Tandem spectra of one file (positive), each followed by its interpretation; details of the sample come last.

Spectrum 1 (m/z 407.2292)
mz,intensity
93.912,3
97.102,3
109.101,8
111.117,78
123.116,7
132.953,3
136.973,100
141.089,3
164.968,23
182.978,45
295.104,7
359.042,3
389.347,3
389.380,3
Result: C20H39O4S2+; most likely C20H38O4S2 as [M+H]+. No structure assigned. Confidence 0.95. Retention 29.7 min.
Possible structures for C20H38O4S2 [M+H]+ (probability): 0.26 CCCCC(CC)COC(=O)CSSCC(=O)OCC(CC)CCCC | 0.12 CC(C)CCCCCOC(=O)CSSCC(=O)OCCCCCC(C)C | 0.06 octyl 2-[(2-octoxy-2-oxoethyl)disulfanyl]acetate, CCCCCCCCOC(=O)CSSCC(=O)OCCCCCCCC | 0.56 none of these
Peaks: 109.101 C8H13+ | 111.117 C8H15+ | 123.116 C9H15+ | 136.973 C3H5O2S2+ | 164.968 C4H5O3S2+ | 182.978 C4H7O4S2+ | 295.104 C12H23O4S2+

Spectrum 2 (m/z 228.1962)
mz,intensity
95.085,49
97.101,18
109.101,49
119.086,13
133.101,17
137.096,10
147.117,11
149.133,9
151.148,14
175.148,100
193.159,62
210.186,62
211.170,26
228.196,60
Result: The ion is C13H26NO2+. Class: Fatty Acyls. Confidence 1.00. Retention 26.0 min.
Peaks: 95.085 C7H11+ | 97.101 C7H13+ | 109.101 C8H13+ | 119.086 C9H11+ | 133.101 C10H13+ (C3H13NO2 lost) | 147.117 C11H15+ (C2H11NO2 lost) | 149.133 C11H17+ (C2H9NO2 lost) | 151.148 C11H19+ (C2H7NO2 lost) | 175.148 C13H19+ (2 H2O + NH3 lost) | 193.159 C13H21O+ (H2O + NH3 lost) | 210.186 C13H24NO+ (H2O lost) | 211.170 C13H23O2+ (NH3 lost) | 228.196 C13H26NO2+ (precursor)

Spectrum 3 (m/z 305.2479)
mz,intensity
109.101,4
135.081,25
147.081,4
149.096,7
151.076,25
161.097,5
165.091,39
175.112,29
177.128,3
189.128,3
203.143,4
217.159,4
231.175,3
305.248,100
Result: The ion is C20H33O2+. Confidence 1.00. Retention 25.2 min.
Peaks: 109.101 C8H13+ | 135.081 C9H11O+ | 147.081 C10H11O+ | 149.096 C10H13O+ | 151.076 C9H11O2+ | 161.097 C11H13O+ | 165.091 C10H13O2+ | 175.112 C12H15O+ | 177.128 C12H17O+ | 189.128 C13H17O+ | 203.143 C14H19O+ | 217.159 C15H21O+ (C5H12O lost) | 231.175 C16H23O+ (C4H10O lost) | 305.248 C20H33O2+ (precursor)

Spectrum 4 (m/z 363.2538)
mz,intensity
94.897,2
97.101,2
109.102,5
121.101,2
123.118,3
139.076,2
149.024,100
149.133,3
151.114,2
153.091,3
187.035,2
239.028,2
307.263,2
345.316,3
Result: C22H35O4+; most likely C22H34O4 as [M+H]+. No structure assigned. Class: Benzene and substituted derivatives. Confidence 0.96. Retention 26.8 min.
Possible structures for C22H34O4 [M+H]+ (probability): 0.09 Diheptyl phthalate, CCCCCCCOC(=O)c1ccccc1C(=O)OCCCCCCC | 0.05 2-tetradecoxycarbonylbenzoic acid, CCCCCCCCCCCCCCOC(=O)c1ccccc1C(=O)O | 0.04 Diisoheptyl phthalate, CC(C)CCCCOC(=O)c1ccccc1C(=O)OCCCCC(C)C | 0.82 none of these
Peaks: 109.102 C8H13+ | 149.024 C8H5O3+

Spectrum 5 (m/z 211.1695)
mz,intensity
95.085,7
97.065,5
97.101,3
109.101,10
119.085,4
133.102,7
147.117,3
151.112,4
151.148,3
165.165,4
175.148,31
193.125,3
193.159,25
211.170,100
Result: C13H23O2+; most likely C13H22O2 as [M+H]+. No structure assigned. Confidence 0.90. Retention 27.8 min.
Peaks: 95.085 C7H11+ | 97.065 C6H9O+ | 97.101 C7H13+ | 109.101 C8H13+ | 133.102 C10H13+ (C3H10O2 lost) | 147.117 C11H15+ (C2H8O2 lost) | 151.112 C10H15O+ (C3H8O lost) | 151.148 C11H19+ (C2H4O2 lost) | 165.165 C12H21+ (CH2O2 lost) | 175.148 C13H19+ (2 H2O lost) | 193.159 C13H21O+ (H2O lost) | 211.170 C13H23O2+ (precursor)

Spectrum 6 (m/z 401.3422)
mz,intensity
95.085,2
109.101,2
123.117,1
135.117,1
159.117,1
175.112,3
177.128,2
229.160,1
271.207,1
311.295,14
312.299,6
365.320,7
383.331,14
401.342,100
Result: The ion is C27H45O2+. Confidence 1.00. Retention 30.9 min.
Peaks: 95.085 C7H11+ | 109.101 C8H13+ | 123.117 C9H15+ | 135.117 C10H15+ | 159.117 C12H15+ | 175.112 C12H15O+ | 177.128 C12H17O+ | 229.160 C16H21O+ | 271.207 C19H27O+ | 311.295 C20H39O2+ (C7H6 lost) | 365.320 C27H41+ (2 H2O lost) | 383.331 C27H43O+ (H2O lost) | 401.342 C27H45O2+ (precursor)

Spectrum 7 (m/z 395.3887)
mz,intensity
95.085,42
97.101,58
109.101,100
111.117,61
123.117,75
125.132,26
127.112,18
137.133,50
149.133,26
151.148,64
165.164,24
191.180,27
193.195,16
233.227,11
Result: C26H51O2+; most likely C26H50O2 as [M+H]+. No structure assigned. Confidence 0.80. Retention 30.3 min.
Peaks: 95.085 C7H11+ | 97.101 C7H13+ | 109.101 C8H13+ | 111.117 C8H15+ | 123.117 C9H15+ | 125.132 C9H17+ | 127.112 C8H15O+ | 137.133 C10H17+ | 149.133 C11H17+ | 151.148 C11H19+ | 165.164 C12H21+ | 191.180 C14H23+ | 193.195 C14H25+

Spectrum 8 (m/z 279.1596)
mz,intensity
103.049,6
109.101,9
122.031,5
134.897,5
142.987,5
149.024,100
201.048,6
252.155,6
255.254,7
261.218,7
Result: C16H23O4+; most likely C16H22O4 as [M+H]+. No structure assigned. Confidence 0.97. Retention 25.6 min.
Possible structures for C16H22O4 [M+H]+ (probability): 0.43 Dibutyl phthalate, CCCCOC(=O)c1ccccc1C(=O)OCCCC | 0.06 Diisobutyl phthalate, CC(C)COC(=O)c1ccccc1C(=O)OCC(C)C | 0.04 Octyl hydrogen phthalate, CCCCCCCCOC(=O)c1ccccc1C(=O)O | 0.47 none of these
Peaks: 109.101 C8H13+ | 149.024 C8H5O3+

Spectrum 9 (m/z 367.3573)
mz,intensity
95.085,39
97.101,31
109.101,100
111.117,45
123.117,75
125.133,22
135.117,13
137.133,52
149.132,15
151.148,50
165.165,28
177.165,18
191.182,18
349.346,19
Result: C24H47O2+; most likely C24H46O2 as [M+H]+. No structure assigned. Confidence 0.93. Retention 28.1 min.
Peaks: 95.085 C7H11+ | 97.101 C7H13+ | 109.101 C8H13+ | 111.117 C8H15+ | 123.117 C9H15+ | 125.133 C9H17+ | 135.117 C10H15+ | 137.133 C10H17+ | 149.132 C11H17+ | 151.148 C11H19+ | 165.165 C12H21+ | 177.165 C13H21+ | 349.346 C24H45O+ (H2O lost)

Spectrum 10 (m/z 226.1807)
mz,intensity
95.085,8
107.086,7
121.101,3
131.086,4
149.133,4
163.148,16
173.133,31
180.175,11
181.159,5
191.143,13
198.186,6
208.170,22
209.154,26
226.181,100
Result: The ion is C13H24NO2+. Confidence 1.00. Retention 27.6 min.
Peaks: 95.085 C7H11+ | 107.086 C8H11+ | 121.101 C9H13+ | 131.086 C10H11+ (C3H13NO2 lost) | 149.133 C11H17+ (C2H7NO2 lost) | 163.148 C12H19+ (CH5NO2 lost) | 173.133 C13H17+ (2 H2O + NH3 lost) | 180.175 C12H22N+ (CH2O2 lost) | 181.159 C12H21O+ (CH3NO lost) | 191.143 C13H19O+ (H2O + NH3 lost) | 198.186 C12H24NO+ (CO lost) | 208.170 C13H22NO+ (H2O lost) | 209.154 C13H21O2+ (NH3 lost) | 226.181 C13H24NO2+ (precursor)

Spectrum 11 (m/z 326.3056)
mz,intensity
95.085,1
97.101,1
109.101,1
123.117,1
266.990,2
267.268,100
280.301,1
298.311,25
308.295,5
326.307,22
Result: C20H40NO2+; most likely C20H39NO2 as [M+H]+. No structure assigned. Confidence 0.74. Retention 23.9 min.
Possible structures for C20H39NO2 [M+H]+ (probability): 0.26 N-(2-oxoethyl)octadecanamide, CCCCCCCCCCCCCCCCCC(=O)NCC=O | 0.74 none of these
Peaks: 267.268 C18H35O+ (C2H5NO lost) | 298.311 C19H40NO+ (CO lost) | 308.295 C20H38NO+ (H2O lost) | 326.307 C20H40NO2+ (precursor)

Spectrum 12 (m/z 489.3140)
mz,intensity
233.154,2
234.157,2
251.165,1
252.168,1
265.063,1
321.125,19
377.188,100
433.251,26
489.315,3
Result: C29H46O4P+; most likely C29H45O4P as [M+H]+. No structure assigned. Confidence 0.92. Retention 31.2 min.
Possible structures for C29H45O4P [M+H]+ (probability): 0.31 bis(2,4-ditert-butylphenyl) methyl phosphate, COP(=O)(Oc1ccc(C(C)(C)C)cc1C(C)(C)C)Oc1ccc(C(C)(C)C)cc1C(C)(C)C | 0.69 none of these
Peaks: 321.125 C17H22O4P+ | 377.188 C21H30O4P+ | 433.251 C25H38O4P+ (C4H8 lost) | 489.315 C29H46O4P+ (precursor)

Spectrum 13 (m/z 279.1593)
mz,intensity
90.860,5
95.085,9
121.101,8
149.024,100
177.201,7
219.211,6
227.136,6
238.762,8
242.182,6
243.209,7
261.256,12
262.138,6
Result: C16H23O4+; most likely C16H22O4 as [M+H]+. No structure assigned. Class: Benzene and substituted derivatives. Confidence 0.93. Retention 24.6 min.
Possible structures for C16H22O4 [M+H]+ (probability): 0.14 Dibutyl phthalate, CCCCOC(=O)c1ccccc1C(=O)OCCCC | 0.04 Octyl hydrogen phthalate, CCCCCCCCOC(=O)c1ccccc1C(=O)O | 0.04 Diisobutyl phthalate, CC(C)COC(=O)c1ccccc1C(=O)OCC(C)C | 0.78 none of these
Peaks: 95.085 C7H11+ | 121.101 C9H13+ | 149.024 C8H5O3+

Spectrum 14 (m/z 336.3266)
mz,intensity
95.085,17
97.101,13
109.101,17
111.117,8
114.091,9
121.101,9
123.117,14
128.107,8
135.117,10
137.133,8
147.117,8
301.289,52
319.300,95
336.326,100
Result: The ion is C22H42NO+. Confidence 0.99. Retention 31.5 min.
Peaks: 95.085 C7H11+ | 97.101 C7H13+ | 109.101 C8H13+ | 111.117 C8H15+ | 114.091 C6H12NO+ | 121.101 C9H13+ | 123.117 C9H15+ | 128.107 C7H14NO+ | 135.117 C10H15+ | 137.133 C10H17+ | 147.117 C11H15+ | 301.289 C22H37+ (H2O + NH3 lost) | 319.300 C22H39O+ (NH3 lost) | 336.326 C22H42NO+ (precursor)

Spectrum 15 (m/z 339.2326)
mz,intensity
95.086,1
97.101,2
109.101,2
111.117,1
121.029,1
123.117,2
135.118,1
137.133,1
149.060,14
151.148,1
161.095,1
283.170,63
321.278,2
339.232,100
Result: C23H31O2+; most likely C23H30O2 as [M+H]+. No structure assigned. Class: Benzene and substituted derivatives. Confidence 0.94. Retention 23.7 min.
Possible structures for C23H30O2 [M+H]+ (probability): 0.12 CCOc1ccc(C(=O)c2cc(C(C)(C)C)cc(C(C)(C)C)c2)cc1 (in silico) | 0.88 none of these
Peaks: 149.060 C9H9O2+ | 283.170 C19H23O2+ (C4H8 lost) | 339.232 C23H31O2+ (precursor)

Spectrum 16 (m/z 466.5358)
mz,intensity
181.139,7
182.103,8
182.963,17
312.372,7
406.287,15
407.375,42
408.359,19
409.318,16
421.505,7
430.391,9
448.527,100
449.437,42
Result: Unassigned. Retention 32.0 min.

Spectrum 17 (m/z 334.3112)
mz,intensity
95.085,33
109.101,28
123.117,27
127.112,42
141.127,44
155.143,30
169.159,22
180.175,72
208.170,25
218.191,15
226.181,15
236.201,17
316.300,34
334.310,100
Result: The ion is C22H40NO+. Confidence 0.96. Retention 25.1 min.
Peaks: 95.085 C7H11+ | 109.101 C8H13+ | 123.117 C9H15+ | 127.112 C8H15O+ | 141.127 C9H17O+ | 155.143 C10H19O+ | 169.159 C11H21O+ | 180.175 C12H22N+ | 208.170 C13H22NO+ | 218.191 C15H24N+ | 236.201 C15H26NO+ (C7H14 lost) | 316.300 C22H38N+ (H2O lost) | 334.310 C22H40NO+ (precursor)

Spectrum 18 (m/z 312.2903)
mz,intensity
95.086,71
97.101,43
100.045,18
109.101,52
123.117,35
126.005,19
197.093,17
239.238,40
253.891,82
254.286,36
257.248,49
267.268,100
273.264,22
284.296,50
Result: The ion is C19H38NO2+. Confidence 0.96. Retention 24.8 min.
Possible structures for C19H37NO2 [M+H]+ (probability): 0.13 [(Z)-octadec-9-enyl] carbamate, CCCCCCCCC=CCCCCCCCCOC(N)=O | 0.87 none of these
Peaks: 95.086 C7H11+ | 97.101 C7H13+ | 109.101 C8H13+ | 123.117 C9H15+ | 239.238 C16H31O+ (C3H7NO lost) | 257.248 C16H33O2+ (C3H5N lost) | 267.268 C18H35O+ (CH3NO lost) | 284.296 C18H38NO+ (CO lost)

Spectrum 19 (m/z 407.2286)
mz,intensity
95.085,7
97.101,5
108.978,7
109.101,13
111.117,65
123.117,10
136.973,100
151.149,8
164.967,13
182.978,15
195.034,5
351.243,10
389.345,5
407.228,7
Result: C20H39O4S2+; most likely C20H38O4S2 as [M+H]+. No structure assigned. Confidence 0.93. Retention 30.8 min.
Possible structures for C20H38O4S2 [M+H]+ (probability): 0.26 CCCCC(CC)COC(=O)CSSCC(=O)OCC(CC)CCCC | 0.12 CC(C)CCCCCOC(=O)CSSCC(=O)OCCCCCC(C)C | 0.06 octyl 2-[(2-octoxy-2-oxoethyl)disulfanyl]acetate, CCCCCCCCOC(=O)CSSCC(=O)OCCCCCCCC | 0.56 none of these
Peaks: 95.085 C7H11+ | 97.101 C7H13+ | 108.978 C2H5OS2+ | 109.101 C8H13+ | 111.117 C8H15+ | 123.117 C9H15+ | 136.973 C3H5O2S2+ | 151.149 C11H19+ | 164.967 C4H5O3S2+ | 182.978 C4H7O4S2+ | 407.228 C20H39O4S2+ (precursor)

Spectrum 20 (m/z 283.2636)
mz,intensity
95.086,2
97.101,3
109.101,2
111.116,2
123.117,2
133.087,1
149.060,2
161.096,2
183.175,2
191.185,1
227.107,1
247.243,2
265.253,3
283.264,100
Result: C18H35O2+; most likely C18H34O2 as [M+H]+. No structure assigned. Confidence 0.92. Retention 23.4 min.
Peaks: 95.086 C7H11+ | 97.101 C7H13+ | 109.101 C8H13+ | 111.116 C8H15+ | 123.117 C9H15+ | 183.175 C12H23O+ | 247.243 C18H31+ (2 H2O lost) | 265.253 C18H33O+ (H2O lost) | 283.264 C18H35O2+ (precursor)

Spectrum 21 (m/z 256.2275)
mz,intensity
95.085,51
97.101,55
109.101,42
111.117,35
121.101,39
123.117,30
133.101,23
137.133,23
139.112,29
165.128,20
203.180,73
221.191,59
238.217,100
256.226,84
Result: The ion is C15H30NO2+. Confidence 0.99. Retention 27.5 min.
Peaks: 95.085 C7H11+ | 97.101 C7H13+ | 109.101 C8H13+ | 111.117 C8H15+ | 121.101 C9H13+ | 123.117 C9H15+ | 133.101 C10H13+ | 137.133 C10H17+ | 139.112 C9H15O+ | 203.180 C15H23+ (2 H2O + NH3 lost) | 221.191 C15H25O+ (H2O + NH3 lost) | 238.217 C15H28NO+ (H2O lost) | 256.226 C15H30NO2+ (precursor)

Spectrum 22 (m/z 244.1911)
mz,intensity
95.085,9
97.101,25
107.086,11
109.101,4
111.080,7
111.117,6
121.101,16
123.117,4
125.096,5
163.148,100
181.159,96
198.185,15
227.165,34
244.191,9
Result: The ion is C13H26NO3+. Confidence 1.00. Retention 27.6 min.
Peaks: 95.085 C7H11+ | 97.101 C7H13+ | 107.086 C8H11+ | 111.080 C7H11O+ | 111.117 C8H15+ | 121.101 C9H13+ | 125.096 C8H13O+ | 163.148 C12H19+ (CH7NO3 lost) | 181.159 C12H21O+ (CH5NO2 lost) | 198.185 C12H24NO+ (CH2O2 lost) | 227.165 C13H23O3+ (NH3 lost) | 244.191 C13H26NO3+ (precursor)

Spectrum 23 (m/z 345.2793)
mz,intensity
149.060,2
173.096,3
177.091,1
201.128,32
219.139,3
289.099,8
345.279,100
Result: The ion is C23H37O2+. Confidence 0.97. Retention 29.6 min.
Peaks: 149.060 C9H9O2+ | 173.096 C12H13O+ | 201.128 C14H17O+ | 219.139 C14H19O2+ | 345.279 C23H37O2+ (precursor)

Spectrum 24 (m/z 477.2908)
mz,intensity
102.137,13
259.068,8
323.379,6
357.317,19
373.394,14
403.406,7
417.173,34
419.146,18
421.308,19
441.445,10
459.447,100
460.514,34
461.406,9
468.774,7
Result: No confident match or formula. Retention 23.5 min.

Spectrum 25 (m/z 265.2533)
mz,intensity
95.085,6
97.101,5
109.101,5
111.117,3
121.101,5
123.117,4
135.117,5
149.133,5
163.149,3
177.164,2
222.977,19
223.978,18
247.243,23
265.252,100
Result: The ion is C18H33O+. Class: Fatty Acyls. Confidence 1.00. Retention 26.5 min.
Peaks: 95.085 C7H11+ | 97.101 C7H13+ | 109.101 C8H13+ | 111.117 C8H15+ | 121.101 C9H13+ | 123.117 C9H15+ | 135.117 C10H15+ | 149.133 C11H17+ | 163.149 C12H19+ | 177.164 C13H21+ (C5H12O lost) | 247.243 C18H31+ (H2O lost) | 265.252 C18H33O+ (precursor)

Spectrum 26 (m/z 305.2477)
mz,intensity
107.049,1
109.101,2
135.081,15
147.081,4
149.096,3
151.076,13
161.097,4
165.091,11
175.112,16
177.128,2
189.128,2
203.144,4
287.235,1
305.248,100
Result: The ion is C20H33O2+. Confidence 1.00. Retention 26.4 min.
Peaks: 107.049 C7H7O+ | 109.101 C8H13+ | 135.081 C9H11O+ | 147.081 C10H11O+ | 149.096 C10H13O+ | 151.076 C9H11O2+ | 161.097 C11H13O+ | 165.091 C10H13O2+ | 175.112 C12H15O+ | 177.128 C12H17O+ | 189.128 C13H17O+ | 203.144 C14H19O+ | 305.248 C20H33O2+ (precursor)

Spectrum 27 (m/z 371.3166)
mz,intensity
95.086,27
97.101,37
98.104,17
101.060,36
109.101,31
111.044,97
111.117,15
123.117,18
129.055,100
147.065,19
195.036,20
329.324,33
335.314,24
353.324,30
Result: C22H43O4+; most likely C22H42O4 as [M+H]+. No structure assigned. Class: Fatty Acyls. Confidence 0.98. Retention 32.9 min.
Possible structures for C22H42O4 [M+H]+ (probability): 0.15 Di(2-ethylhexyl) adipate, CCCCC(CC)COC(=O)CCCCC(=O)OCC(CC)CCCC | 0.10 6-hexadecoxy-6-oxohexanoic acid, CCCCCCCCCCCCCCCCOC(=O)CCCCC(=O)O | 0.04 6-(2-hexyldecoxy)-6-oxohexanoic acid, CCCCCCCCC(CCCCCC)COC(=O)CCCCC(=O)O | 0.03 Dioctyl adipate, CCCCCCCCOC(=O)CCCCC(=O)OCCCCCCCC | 0.68 none of these
Peaks: 95.086 C7H11+ | 97.101 C7H13+ | 101.060 C5H9O2+ | 109.101 C8H13+ | 111.044 C6H7O2+ | 111.117 C8H15+ | 123.117 C9H15+ | 129.055 C6H9O3+ | 147.065 C6H11O4+

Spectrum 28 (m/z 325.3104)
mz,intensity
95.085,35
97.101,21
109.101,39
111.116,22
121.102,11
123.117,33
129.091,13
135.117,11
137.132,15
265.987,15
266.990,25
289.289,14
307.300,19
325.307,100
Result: C21H41O2+; most likely C21H40O2 as [M+H]+. No structure assigned. Confidence 0.85. Retention 26.9 min.
Peaks: 95.085 C7H11+ | 97.101 C7H13+ | 109.101 C8H13+ | 111.116 C8H15+ | 121.102 C9H13+ | 123.117 C9H15+ | 129.091 C7H13O2+ | 135.117 C10H15+ | 137.132 C10H17+ | 289.289 C21H37+ (2 H2O lost) | 307.300 C21H39O+ (H2O lost) | 325.307 C21H41O2+ (precursor)

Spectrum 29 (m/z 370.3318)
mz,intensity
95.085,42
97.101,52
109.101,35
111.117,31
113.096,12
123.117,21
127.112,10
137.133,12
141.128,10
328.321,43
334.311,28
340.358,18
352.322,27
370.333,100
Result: C22H44NO3+; most likely C22H43NO3 as [M+H]+. No structure assigned. Confidence 0.95. Retention 33.0 min.
Peaks: 95.085 C7H11+ | 97.101 C7H13+ | 109.101 C8H13+ | 111.117 C8H15+ | 113.096 C7H13O+ | 123.117 C9H15+ | 127.112 C8H15O+ | 137.133 C10H17+ | 141.128 C9H17O+ | 328.321 C20H42NO2+ (C2H2O lost) | 334.311 C22H40NO+ (2 H2O lost) | 352.322 C22H42NO2+ (H2O lost) | 370.333 C22H44NO3+ (precursor)

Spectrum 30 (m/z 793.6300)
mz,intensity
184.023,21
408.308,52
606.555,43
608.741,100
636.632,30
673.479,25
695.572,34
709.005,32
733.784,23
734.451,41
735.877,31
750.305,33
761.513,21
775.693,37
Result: Unknown. Retention 26.3 min.

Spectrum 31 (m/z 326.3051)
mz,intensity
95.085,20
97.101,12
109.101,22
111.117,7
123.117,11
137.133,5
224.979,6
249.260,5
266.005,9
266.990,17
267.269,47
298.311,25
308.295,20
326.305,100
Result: The ion is C20H40NO2+. Confidence 0.99. Retention 25.5 min.
Possible structures for C20H39NO2 [M+H]+ (probability): 0.36 N-(2-oxoethyl)octadecanamide, CCCCCCCCCCCCCCCCCC(=O)NCC=O | 0.64 none of these
Peaks: 95.085 C7H11+ | 97.101 C7H13+ | 109.101 C8H13+ | 111.117 C8H15+ | 123.117 C9H15+ | 137.133 C10H17+ | 267.269 C18H35O+ (C2H5NO lost) | 298.311 C19H40NO+ (CO lost) | 308.295 C20H38NO+ (H2O lost) | 326.305 C20H40NO2+ (precursor)

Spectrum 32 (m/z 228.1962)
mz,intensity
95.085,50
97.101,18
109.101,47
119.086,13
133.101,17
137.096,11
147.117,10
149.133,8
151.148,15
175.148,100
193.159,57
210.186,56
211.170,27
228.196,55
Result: The ion is C13H26NO2+. Confidence 1.00. Retention 27.6 min.
Peaks: 95.085 C7H11+ | 97.101 C7H13+ | 109.101 C8H13+ | 119.086 C9H11+ | 133.101 C10H13+ (C3H13NO2 lost) | 147.117 C11H15+ (C2H11NO2 lost) | 149.133 C11H17+ (C2H9NO2 lost) | 151.148 C11H19+ (C2H7NO2 lost) | 175.148 C13H19+ (2 H2O + NH3 lost) | 193.159 C13H21O+ (H2O + NH3 lost) | 210.186 C13H24NO+ (H2O lost) | 211.170 C13H23O2+ (NH3 lost) | 228.196 C13H26NO2+ (precursor)

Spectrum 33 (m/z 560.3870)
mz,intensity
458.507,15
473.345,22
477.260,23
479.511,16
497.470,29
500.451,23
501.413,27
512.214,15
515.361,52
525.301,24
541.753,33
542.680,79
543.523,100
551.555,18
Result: Unknown. Retention 28.5 min.

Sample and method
Sample origin: Homo sapiens
Acquired on: LTQ Orbitrap Velos
Study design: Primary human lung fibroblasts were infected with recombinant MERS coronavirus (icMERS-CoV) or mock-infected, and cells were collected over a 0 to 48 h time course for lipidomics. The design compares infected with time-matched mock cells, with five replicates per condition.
Sample: time: 24 h; method: lipidomics LC-MS/MS, positive mode, HSS T3, LTQ Orbitrap Velos; treatment: mock infection (no virus); material: primary lung fibroblasts
Title: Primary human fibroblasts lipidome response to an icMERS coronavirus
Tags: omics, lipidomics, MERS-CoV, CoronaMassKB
